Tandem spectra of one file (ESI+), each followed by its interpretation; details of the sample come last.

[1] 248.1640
**High (>40%)** 70.065 [C4H8N+] / 81.070 [C6H9+] / 96.044 [C5H6NO+] / 180.101 [C10H14NO2+] / 248.164 [precursor]
**Mid (10-40%)** 95.085 [C7H11+] / 123.080 [C8H11O+] / 152.070 [C8H10NO2+]
**Low (<10%)** 68.049 [C4H6N+] / 79.054 [C6H7+] / 83.049 [C5H7O+] / 133.101 / 151.111 / 168.101 [C9H14NO2+] / 179.106 [C11H15O2+] / 181.105
Result: Composition C15H22NO2+; not identified further. Confidence 1.00. RT = 4.1 min

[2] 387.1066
**High (>40%)** 351.085 [C20H15O6+]
**Mid (10-40%)** 86.060 / 170.081 / 214.086 / 287.033 / 319.059 [C19H11O5+] / 323.091 [C19H15O5+] / 352.088
**Low (<10%)** 70.065 / 124.075 / 202.085 / 256.059 / 279.064 [C17H11O4+] / 291.064 [C18H11O4+] / 308.066 / 320.063 / 324.092 / 370.127
Result: C20H19O8+; most likely C20H18O8 as [M+H]+. No structure assigned. Confidence 0.95. RT = 3.9 min.
Candidates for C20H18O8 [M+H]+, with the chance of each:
Diferulic acid, COc1cc(C=CC(=O)O)cc(-c2cc(C=CC(=O)O)cc(OC)c2O)c1O: 13%
DCA-CC, COc1cc(C2Oc3c(OC)cc(C=CC(=O)O)cc3C2C(=O)O)ccc1O: 7%
COc1cc(C=CC(=O)O)cc(-c2c(C=CC(=O)O)ccc(O)c2OC)c1O: 5%
COc1cc(C=C(C(=O)O)c2c(C=CC(=O)O)ccc(OC)c2O)ccc1O: 3%
not listed: 72%

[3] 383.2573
**High (>40%)** 97.065 [C6H9O+] / 383.257 [precursor]
**Mid (10-40%)** 69.070 [C5H9+] / 93.070 [C7H9+] / 99.080 [C6H11O+] / 107.085 [C8H11+] / 115.075 [C6H11O2+] / 119.085 [C9H11+] / 121.101 [C9H13+] / 131.085 [C10H11+] / 133.101 [C10H13+] / 145.101 [C11H13+] / 147.116 [C11H15+] / 155.085 [C12H11+] / 159.116 [C12H15+] / 173.096 [C12H13O+] / 173.132 [C13H17+] / 365.246 [C25H33O2+]
Result: Composition C25H35O3+; not identified further. Confidence 1.00. RT = 4.3 min

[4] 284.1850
**High (>40%)** 142.086 [C7H12NO2+]
**Mid (10-40%)** 86.060 [C4H8NO+] / 126.091 [C7H12NO+] / 284.185 [precursor]
**Low (<10%)** 70.065 [C4H8N+] / 143.090 / 181.122 / 214.073 / 266.174 [C15H24NO3+] / 268.096
Result: Composition C15H26NO4+; not identified further. Confidence 1.00. RT = 3.9 min

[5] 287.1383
**High (>40%)** 198.127 [C14H16N+] / 269.128 [C16H17N2O2+] / 287.138 [precursor]
**Mid (10-40%)** 226.122 [C15H16NO+] / 230.068 [C12H10N2O3+•] / 270.110
**Low (<10%)** 70.065 [C4H8N+] / 86.060 [C4H8NO+] / 113.059 [C6H9O2+] / 134.060 [C8H8NO+] / 190.086 [C11H12NO2+] / 199.131 / 204.065 [C11H10NO3+] / 212.070 [C13H10NO2+] / 214.050 [C12H8NO3+] / 216.138 [C14H18NO+] / 231.075 [C12H11N2O3+] / 241.133 [C15H17N2O+]
Result: C16H19N2O3+; most likely C16H18N2O3 as [M+H]+. No structure assigned. Confidence 0.92. RT = 3.9 min.
Candidates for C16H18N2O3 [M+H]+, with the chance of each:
Quinolactacin C, CCC(C)C1(O)NC(=O)c2c1n(C)c1ccccc1c2=O: 21%
Speradine B, CN1C(=O)C2(O)c3c(cccc31)CC1C2C(=O)NC1(C)C: 15%
Quinolactacin D1/D2, CC(C)CC1(O)NC(=O)c2c1n(C)c1ccccc1c2=O: 11%
not listed: 53%

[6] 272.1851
**High (>40%)** 81.070 [C6H9+] / 90.055 [C3H8NO2+] / 95.085 [C7H11+]
**Mid (10-40%)** 72.044 [C3H6NO+] / 98.023 [C4H4NO2+] / 105.070 [C8H9+] / 107.085 [C8H11+] / 109.101 [C8H13+] / 116.034 [C4H6NO3+] / 137.132 [C10H17+] / 147.116 [C11H15+] / 165.127 [C11H17O+] / 194.154 [C12H20NO+] / 236.164 [C14H22NO2+] / 254.174 [C14H24NO3+] / 272.185 [precursor]
**Low (<10%)** 67.054 [C5H7+] / 134.060 [C8H8NO+]
Result: Composition C14H26NO4+; not identified further. Confidence 1.00. RT = 4.3 min

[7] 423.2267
**High (>40%)** 406.224 [C25H30N2O3+•] / 423.228 [precursor]
**Mid (10-40%)** 109.065 [C7H9O+] / 196.099 [C13H12N2+•] / 210.091 [C14H12NO+] / 347.174 [C22H23N2O2+] / 407.227
**Low (<10%)** 135.080 [C9H11O+] / 153.054 / 195.091 [C13H11N2+] / 289.133 [C19H17N2O+] / 304.132 [C20H18NO2+] / 348.179 / 362.173 [C23H24NO3+] / 391.201 [C24H27N2O3+] / 405.216 [C25H29N2O3+]
Result: C25H31N2O4+; most likely C25H30N2O4 as [M+H]+. No structure assigned. Confidence 0.85. RT = 4.2 min

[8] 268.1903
**High (>40%)** 70.065 [C4H8N+] / 126.091 [C7H12NO+] / 268.190 [precursor]
**Mid (10-40%)** 86.060 [C4H8NO+]
**Low (<10%)** 81.070 [C6H9+] / 85.065 / 96.044 [C5H6NO+] / 97.101 / 107.085 [C8H11+] / 125.096 [C8H13O+] / 135.117 / 142.086 [C7H12NO2+] / 143.106 [C8H15O2+] / 163.111 / 224.164 / 250.180 [C15H24NO2+]
Result: Composition C15H26NO3+; not identified further. Confidence 1.00. RT = 4.3 min.
Candidates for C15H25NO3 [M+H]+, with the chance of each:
1-(2-hydroxypyrrolidin-1-yl)-2-methyldec-8-ene-1,3-dione, CC=CCCCCC(=O)C(C)C(=O)N1CCCC1O: 7%
CC=CC(O)CCCC1OC2CCCN2C(=O)C1C: 4%
not listed: 89%

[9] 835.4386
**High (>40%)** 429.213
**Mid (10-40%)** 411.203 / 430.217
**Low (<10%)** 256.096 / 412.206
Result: No confident match or formula. RT = 4.0 min

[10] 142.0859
**High (>40%)** 86.060 [C4H8NO+] / 142.086 [precursor]
**Mid (10-40%)** 70.065 [C4H8N+] / 79.018 [C5H3O+] / 88.023 / 95.085 / 96.081 [C6H10N+] / 120.023 / 125.023
**Low (<10%)** 58.065 [C3H8N+] / 81.070 [C6H9+] / 88.076 [C4H10NO+] / 97.028 [C5H5O2+] / 97.065 [C6H9O+] / 100.039 [C4H6NO2+] / 100.112 / 115.039 / 124.076 [C7H10NO+]
Result: Composition C7H12NO2+; not identified further. Confidence 0.97. RT = 4.2 min

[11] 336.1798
**High (>40%)** 70.065 [C4H8N+] / 109.065 [C7H9O+] / 318.169 [C18H24NO4+]
**Mid (10-40%)** 95.049 [C6H7O+] / 122.096 [C8H12N+] / 123.080 [C8H11O+] / 140.107 [C8H14NO+] / 147.080 [C10H11O+] / 153.091 [C9H13O2+] / 176.107 [C11H14NO+] / 194.117 [C11H16NO2+] / 222.148 [C13H20NO2+] / 236.127 [C13H18NO3+] / 250.180 [C15H24NO2+] / 336.179 [precursor]
**Low (<10%)** 95.085 [C7H11+] / 105.070 [C8H9+] / 135.080 [C9H11O+]
Result: C18H26NO5+; most likely C18H25NO5 as [M+H]+. No structure assigned. Confidence 0.94. RT = 4.0 min

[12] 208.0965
**High (>40%)** 84.960 / 101.060 [C5H9O2+] / 108.044 [C6H6NO+] / 120.081 [C8H10N+] / 180.101 [C10H14NO2+] / 208.096 [precursor]
**Mid (10-40%)** 55.054 [C4H7+] / 68.049 [C4H6N+] / 80.049 [C5H6N+] / 83.049 [C5H7O+] / 102.970 / 122.060 [C7H8NO+] / 125.986 / 143.997 / 148.075 [C9H10NO+] / 150.091 [C9H12NO+] / 161.132 / 162.091 [C10H12NO+]
Result: Composition C11H14NO3+; not identified further. Confidence 0.99. RT = 4.0 min.
Candidates, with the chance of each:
5-[2-formyl-5-(hydroxymethyl)pyrrol-1-yl]pentanoic acid, O=Cc1ccc(CO)n1CCCCC(=O)O as [M+H-H2O]+ (in silico): 6%
CC(C)C1C(=O)OCc2ccc(C=O)n21 as [M+H]+: 6%
CC(CC(=O)O)Cn1c(C=O)ccc1CO as [M+H-H2O]+ (in silico): 3%
not listed: 85%

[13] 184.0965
**High (>40%)** 166.086 [C9H12NO2+] / 184.096 [precursor]
**Mid (10-40%)** 72.081 [C4H10N+] / 96.044 [C5H6NO+] / 100.075 [C5H10NO+] / 125.059 [C7H9O2+] / 139.075 [C8H11O2+]
**Low (<10%)** 57.070 / 70.065 [C4H8N+] / 81.070 [C6H9+] / 83.049 / 115.039 / 123.044 [C7H7O2+] / 138.091 [C8H12NO+] / 139.111 / 167.070 [C9H11O3+] / 167.089 / 167.106
Result: C9H14NO3+; most likely C9H13NO3 as [M+H]+. No structure assigned. Confidence 0.79. RT = 4.0 min.
Candidates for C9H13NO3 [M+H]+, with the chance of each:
3-Aipta, CC(=O)C1=C(O)C(C(C)C)NC1=O: 16%
not listed: 84%

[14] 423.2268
**High (>40%)** 406.224 [C25H30N2O3+•] / 423.229 [precursor]
**Mid (10-40%)** 109.065 [C7H9O+] / 196.099 [C13H12N2+•] / 210.091 [C14H12NO+] / 211.096 / 347.174 [C22H23N2O2+] / 407.227
**Low (<10%)** 70.065 [C4H8N+] / 165.065 [C8H9N2O2+] / 195.092 [C13H11N2+] / 213.086 [C9H13N2O4+] / 304.132 [C20H18NO2+] / 348.179 / 362.173 [C23H24NO3+] / 390.225 / 391.198 / 405.217 [C25H29N2O3+]
Result: C25H31N2O4+; most likely C25H30N2O4 as [M+H]+. No structure assigned. Confidence 0.85. RT = 4.1 min

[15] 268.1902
**High (>40%)** 70.065 [C4H8N+] / 96.044 [C5H6NO+] / 250.180 [C15H24NO2+]
**Mid (10-40%)** 107.085 [C8H11+] / 125.096 [C8H13O+] / 268.190 [precursor]
**Low (<10%)** 68.049 [C4H6N+] / 81.070 [C6H9+] / 85.065 / 93.070 [C7H9+] / 97.101 / 126.091 [C7H12NO+] / 135.117 / 143.106 [C8H15O2+] / 163.111 [C11H15O+] / 181.122 [C11H17O2+] / 232.169 [C15H22NO+] / 251.117
Result: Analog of *N1C=CCC1 with * = one 11:1;O3 acyl chain; mass difference -15.9949, -O. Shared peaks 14, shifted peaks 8. Likely C15H25NO3, observed as [M+H]+. Suggests one oxygen fewer (a deoxy form). The link is tentative. RT = 4.0 min

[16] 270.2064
**High (>40%)** 70.065 [C4H8N+] / 126.091 [C7H12NO+] / 252.195 [C15H26NO2+] / 270.206 [precursor]
**Mid (10-40%)** 71.068 / 86.060 [C4H8NO+] / 96.044 [C5H6NO+] / 109.101 [C8H13+] / 214.073 / 234.185 [C15H24NO+]
**Low (<10%)** 71.049 [C4H7O+] / 81.070 [C6H9+] / 87.063 / 95.085 [C7H11+] / 107.085 [C8H11+] / 127.095 / 127.111 [C8H15O+] / 251.183
Result: Composition C15H28NO3+; not identified further. Confidence 1.00. RT = 4.1 min

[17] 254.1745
**High (>40%)** 112.075 [C6H10NO+] / 254.174 [precursor]
**Mid (10-40%)** 125.096 [C8H13O+] / 138.055 [C7H8NO2+] / 236.164 [C14H22NO2+]
**Low (<10%)** 55.054 [C4H7+] / 67.054 [C5H7+] / 70.065 [C4H8N+] / 74.060 / 81.070 [C6H9+] / 97.101 [C7H13+] / 107.085 [C8H11+] / 110.060 [C6H8NO+] / 128.070 [C6H10NO2+] / 156.065 / 181.122 [C11H17O2+] / 184.096 [C9H14NO3+] / 235.188
Result: C14H24NO3+; most likely C14H23NO3 as [M+H]+. No structure assigned. Confidence 0.84. RT = 4.2 min

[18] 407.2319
**High (>40%)** 109.065 [C7H9O+] / 407.232 [precursor]
**Mid (10-40%)** 153.091 [C9H13O2+] / 236.130 [C16H16N2+•] / 254.141 [C16H18N2O+•]
**Low (<10%)** 70.065 [C4H8N+] / 72.081 / 81.070 / 84.081 [C5H10N+] / 88.075 [C4H10NO+] / 110.068 / 255.147 / 389.221 [C25H29N2O2+]
Result: Composition C25H31N2O3+; not identified further. Confidence 0.93. RT = 4.1 min

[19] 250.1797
**High (>40%)** 70.065 [C4H8N+] / 96.044 [C5H6NO+] / 250.180 [precursor]
**Mid (10-40%)** 97.101 [C7H13+] / 107.085 [C8H11+] / 125.096 [C8H13O+] / 126.091 [C7H12NO+]
**Low (<10%)** 55.054 [C4H7+] / 67.054 [C5H7+] / 68.049 / 79.054 [C6H7+] / 81.070 [C6H9+] / 97.048 / 152.070 [C8H10NO2+] / 180.101 [C10H14NO2+] / 181.122 / 232.169 [C15H22NO+]
Result: Composition C15H24NO2+; not identified further. Confidence 1.00. RT = 4.0 min

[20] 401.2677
**High (>40%)** 97.065 [C6H9O+] / 115.075 [C6H11O2+] / 121.101 [C9H13+] / 145.101 [C11H13+] / 401.267 [precursor]
**Mid (10-40%)** 69.070 [C5H9+] / 93.070 [C7H9+] / 95.085 [C7H11+] / 105.070 [C8H9+] / 107.085 [C8H11+] / 119.085 [C9H11+] / 131.085 [C10H11+] / 133.101 [C10H13+] / 147.116 [C11H15+] / 159.116 [C12H15+] / 173.096 [C12H13O+] / 173.132 [C13H17+] / 267.174 [C19H23O+]
Result: C25H37O4+; most likely C25H36O4 as [M+H]+. No structure assigned. Confidence 0.75. RT = 4.3 min.
Candidates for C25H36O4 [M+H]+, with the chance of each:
Neocyclocitrinol C, CC(=CC(O)C(C)O)C1CCC2C3=CC(=O)C4CC(=CCC(O)C4)C3CCC12C: 11%
Cyclocitrinol, CC(O)C=CC(C)(O)C1CCC2C3=CC(=O)C4CC(=CCC(O)C4)C3CCC21C: 11%
Isocyclocitrinol B, CC=CC(O)C(C)(O)C1CCC2C3=CC(=O)C4CC(=CCC(O)C4)C3CCC21C: 7%
not listed: 71%

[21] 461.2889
**High (>40%)** 85.065 [C5H9O+] / 113.059 [C6H9O2+] / 301.179 [C19H25O3+] / 385.236 [C24H33O4+] / 443.277 [C27H39O5+] / 461.288 [precursor]
**Mid (10-40%)** 55.018 [C3H3O+] / 67.054 [C5H7+] / 95.049 [C6H7O+] / 97.065 [C6H9O+] / 109.065 [C7H9O+] / 283.169 [C19H23O2+] / 295.204 / 313.216 [C21H29O2+] / 367.226 [C24H31O3+] / 407.257 [C27H35O3+] / 425.267 [C27H37O4+] / 444.281
Result: Composition C27H41O6+; not identified further. Confidence 1.00. RT = 4.3 min

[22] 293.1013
**High (>40%)** 257.080 [C15H13O4+]
**Mid (10-40%)** 229.085 [C14H13O3+] / 236.055 / 275.091 [C15H15O5+]
**Low (<10%)** 95.085 / 167.104 / 198.067 / 201.091 [C13H13O2+] / 211.075 [C14H11O2+] / 213.090 [C14H13O2+] / 231.101 [C14H15O3+] / 239.069 [C15H11O3+] / 258.083 / 275.199 / 276.094
Result: Altenuene, COc1cc(O)c2c(c1)C1=CC(O)C(O)CC1(C)OC2=O; C15H16O6, [M+H]+. No standard was run. Confidence 0.91. RT = 3.9 min.
Candidates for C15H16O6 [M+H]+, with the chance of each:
Altenuene, COc1cc(O)c2c(c1)C1=CC(O)C(O)CC1(C)OC2=O: 91%
not listed: 9%

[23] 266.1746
**High (>40%)** 86.060 [C4H8NO+] / 266.174 [precursor]
**Mid (10-40%)** 70.065 [C4H8N+] / 96.044 [C5H6NO+] / 248.164 [C15H22NO2+]
**Low (<10%)** 81.070 / 95.085 [C7H11+] / 109.101 / 113.096 [C7H13O+] / 123.080 [C8H11O+] / 125.096 [C8H13O+] / 141.091 [C8H13O2+] / 151.111 [C10H15O+] / 179.106 / 180.101 [C10H14NO2+] / 192.138 [C12H18NO+] / 197.117 [C11H17O3+] / 210.148 [C12H20NO2+]
Result: Composition C15H24NO3+; not identified further. Confidence 1.00. RT = 4.0 min

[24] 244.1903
**High (>40%)** 102.091 [C5H12NO+] / 226.180 [C13H24NO2+] / 244.190 [precursor]
**Mid (10-40%)** 84.081 [C5H10N+] / 128.070 [C6H10NO2+]
**Low (<10%)** 85.065 [C5H9O+] / 97.101 / 227.183
Result: C13H26NO3+; most likely C13H25NO3 as [M+H]+. No structure assigned. Likely class: Pyrrolidines. Confidence 0.98. RT = 4.0 min.
Candidates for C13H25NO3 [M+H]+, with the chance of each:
CCCCCC(O)CC(=O)N1CCCC1CO (in silico): 16%
not listed: 84%

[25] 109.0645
**High (>40%)** 81.070 [C6H9+] / 109.065 [precursor]
**Mid (10-40%)** 67.054 [C5H7+] / 79.054 [C6H7+] / 87.004
**Low (<10%)** 53.039 [C4H5+] / 55.018 [C3H3O+] / 81.033 [C5H5O+] / 82.073 / 91.054 [C7H7+]
Result: Composition C7H9O+; not identified further. Confidence 1.00. RT = 4.3 min

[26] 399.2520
**High (>40%)** 399.252 [precursor]
**Mid (10-40%)** 69.070 [C5H9+] / 81.070 [C6H9+] / 86.060 / 97.065 [C6H9O+] / 99.080 [C6H11O+] / 105.070 [C8H9+] / 107.085 [C8H11+] / 119.085 [C9H11+] / 121.101 [C9H13+] / 131.085 [C10H11+] / 133.101 [C10H13+] / 145.101 [C11H13+] / 159.116 [C12H15+] / 161.132 [C12H17+] / 337.159 / 363.231 [C25H31O2+] / 381.241 [C25H33O3+]
Result: Composition C25H35O4+; not identified further. Confidence 1.00. RT = 3.9 min

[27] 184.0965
**High (>40%)** 166.086 [C9H12NO2+] / 184.096 [precursor]
**Mid (10-40%)** 96.044 [C5H6NO+] / 125.059 [C7H9O2+] / 139.075 [C8H11O2+] / 167.070 [C9H11O3+]
**Low (<10%)** 70.065 [C4H8N+] / 72.081 [C4H10N+] / 81.070 [C6H9+] / 93.070 / 100.075 / 115.039 [C5H7O3+] / 121.101 / 123.044 / 123.080 [C8H11O+] / 138.091 [C8H12NO+] / 167.089
Result: C9H14NO3+; most likely C9H13NO3 as [M+H]+. No structure assigned. Confidence 0.80. RT = 4.3 min.
Candidates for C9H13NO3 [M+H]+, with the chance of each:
3-Aipta, CC(=O)C1=C(O)C(C(C)C)NC1=O: 16%
not listed: 84%

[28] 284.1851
**High (>40%)** 86.060 [C4H8NO+]
**Mid (10-40%)** 70.065 [C4H8N+] / 126.091 [C7H12NO+] / 142.086 [C7H12NO2+] / 284.185 [precursor]
**Low (<10%)** 81.070 [C6H9+] / 95.085 / 97.101 [C7H13+] / 125.096 [C8H13O+] / 153.127 [C10H17O+] / 181.122 [C11H17O2+] / 197.117 / 266.174 [C15H24NO3+]
Result: Composition C15H26NO4+; not identified further. Confidence 1.00. RT = 4.1 min

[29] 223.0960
**High (>40%)** 205.085 [C12H13O3+] / 223.096 [precursor]
**Mid (10-40%)** 111.044 [C6H7O2+] / 177.090 [C11H13O2+] / 181.085 [C10H13O3+]
**Low (<10%)** 70.065 / 95.049 [C6H7O+] / 95.085 [C7H11+] / 113.963 / 119.085 [C9H11+] / 137.060 [C8H9O2+] / 141.958 / 145.064 [C10H9O+] / 147.080 [C10H11O+] / 159.969 / 163.111 / 191.069 [C11H11O3+] / 206.089
Result: C12H15O4+; most likely C12H14O4 as [M+H]+. No structure assigned. Confidence 0.95. RT = 3.9 min

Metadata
Organism listed for the study: Alternaria
MS platform: Q Exactive
Sample: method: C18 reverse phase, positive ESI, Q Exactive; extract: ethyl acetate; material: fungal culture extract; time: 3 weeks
Data set: Chemical and Genetic Fungal Diversity
